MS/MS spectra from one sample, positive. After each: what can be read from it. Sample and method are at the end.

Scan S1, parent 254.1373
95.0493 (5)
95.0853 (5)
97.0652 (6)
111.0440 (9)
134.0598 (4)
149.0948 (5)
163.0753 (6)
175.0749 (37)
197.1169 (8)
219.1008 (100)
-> Ion C13H20NO4+, likely [M+NH4]+ of C13H16O4; structure open. tR 8.3 min.
Peak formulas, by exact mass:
  95.0493: C6H7O+
  95.0853: C7H11+
  97.0652: C6H9O+
  111.0440: C6H7O2+
  163.0753: C10H11O2+ (C3H9NO2 lost)
  175.0749: C11H11O2+ (C2H9NO2 lost)
  197.1169: C11H17O3+ (C2H3NO lost)
  219.1008: C13H15O3+ (H2O + NH3 lost)

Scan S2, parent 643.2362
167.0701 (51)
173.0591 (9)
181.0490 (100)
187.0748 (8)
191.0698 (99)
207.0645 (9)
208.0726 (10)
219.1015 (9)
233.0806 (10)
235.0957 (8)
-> Neutral formula C33H38O13 ([M+H]+); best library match HDPP-syringaresinol, SMILES COc1cc(C(=O)C(CO)Oc2c(OC)cc(C3OCC4C(c5cc(OC)c(O)c(OC)c5)OCC34)cc2OC)cc(OC)c1O. tR 8.3 min.
Peak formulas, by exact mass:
  167.0701: C9H11O3+
  173.0591: C11H9O2+
  181.0490: C9H9O4+ from *C(=O)c1cc(OC)c(O)c(OC)c1
  187.0748: C12H11O2+
  191.0698: C11H11O3+
  207.0645: C11H11O4+
  208.0726: C11H12O4+•
  219.1015: C13H15O3+
  233.0806: C13H13O4+
  235.0957: C13H15O4+

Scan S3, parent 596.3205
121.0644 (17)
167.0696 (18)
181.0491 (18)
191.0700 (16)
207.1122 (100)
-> Not annotated. tR 8.2 min.

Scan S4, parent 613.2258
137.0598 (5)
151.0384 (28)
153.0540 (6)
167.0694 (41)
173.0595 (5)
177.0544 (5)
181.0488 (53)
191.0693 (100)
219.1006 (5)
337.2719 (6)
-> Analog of HDPP-syringaresinol (COc1cc(C(=O)C(CO)Oc2c(OC)cc(C3OCC4C(c5cc(OC)c(O)c(OC)c5)OCC34)cc2OC)cc(OC)c1O); mass difference -30.0106, -CH2O. Ion C32H37O12+, neutral C32H36O12. The formula is firmer than the structure. tR 8.4 min.
Peak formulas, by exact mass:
  137.0598: C8H9O2+
  151.0384: C8H7O3+
  153.0540: C8H9O3+
  167.0694: C9H11O3+
  173.0595: C11H9O2+
  177.0544: C10H9O3+
  181.0488: C9H9O4+
  191.0693: C11H11O3+
  219.1006: C13H15O3+

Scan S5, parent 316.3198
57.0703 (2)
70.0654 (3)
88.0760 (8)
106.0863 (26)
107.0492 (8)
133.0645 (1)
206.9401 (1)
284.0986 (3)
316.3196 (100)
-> Composition C19H42NO2+; not identified further. tR 8.2 min.
Peak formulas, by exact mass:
  57.0703: C4H9+
  316.3196: C19H42NO2+ precursor

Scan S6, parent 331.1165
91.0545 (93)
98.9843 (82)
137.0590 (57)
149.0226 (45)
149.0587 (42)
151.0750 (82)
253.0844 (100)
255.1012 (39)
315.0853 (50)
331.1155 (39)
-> Composition C18H19O6+; not identified further. tR 8.3 min.
Peak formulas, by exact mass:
  91.0545: C7H7+
  137.0590: C8H9O2+
  149.0226: C8H5O3+
  149.0587: C9H9O2+
  151.0750: C9H11O2+
  253.0844: C16H13O3+ (C2H6O3 lost)
  255.1012: C16H15O3+ (C2H4O3 lost)
  315.0853: C17H15O6+ (CH4 lost)
  331.1155: C18H19O6+ precursor

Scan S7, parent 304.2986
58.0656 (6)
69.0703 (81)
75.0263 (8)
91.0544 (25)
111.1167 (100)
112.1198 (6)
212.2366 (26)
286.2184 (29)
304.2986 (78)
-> [M]+ of C21H38N: Benzododecinium, CCCCCCCCCCCC[N+](C)(C)Cc1ccccc1, or an isomer much like it. tR 8.3 min.
Peak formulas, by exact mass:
  58.0656: C3H8N+
  69.0703: C5H9+
  91.0544: C7H7+
  111.1167: C8H15+
  212.2366: C14H30N+ (C7H8 lost)
  304.2986: C21H38N+ precursor
Structure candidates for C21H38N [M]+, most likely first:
  0.93 Benzododecinium, CCCCCCCCCCCC[N+](C)(C)Cc1ccccc1
  0.07 not listed

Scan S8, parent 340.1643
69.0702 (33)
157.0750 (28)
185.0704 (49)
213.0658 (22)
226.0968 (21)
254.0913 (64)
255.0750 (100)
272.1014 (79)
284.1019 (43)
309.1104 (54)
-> Ion C19H22N3O3+, likely [M+H]+ of C19H21N3O3; structure open. tR 8.4 min.
Peak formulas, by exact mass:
  69.0702: C5H9+
  157.0750: C10H9N2+
  185.0704: C11H9N2O+
  213.0658: C12H9N2O2+
  226.0968: C13H12N3O+
  254.0913: C14H12N3O2+ (C5H10O lost)
  255.0750: C14H11N2O3+ (C5H11N lost)
  272.1014: C14H14N3O3+ (C5H8 lost)
  284.1019: C15H14N3O3+ (C4H8 lost)
Structure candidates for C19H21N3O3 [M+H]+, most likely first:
  0.15 C=CC(C)(C)c1[nH]c2ccccc2c1C=C1NC(=O)C(C)(O)NC1=O
  0.06 Cristatumin A, C=CC(C)(C)c1[nH]c2ccccc2c1C=C1NC(=O)C(CO)NC1=O
  0.79 not listed

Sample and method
Listed for the study as a whole: Bacteria, Fungi
Acquired on: Q Exactive Plus
Setting: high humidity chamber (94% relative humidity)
Material: building material coupon swab
Title: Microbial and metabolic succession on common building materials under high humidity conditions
Keywords: metabolomics, built environment
Repository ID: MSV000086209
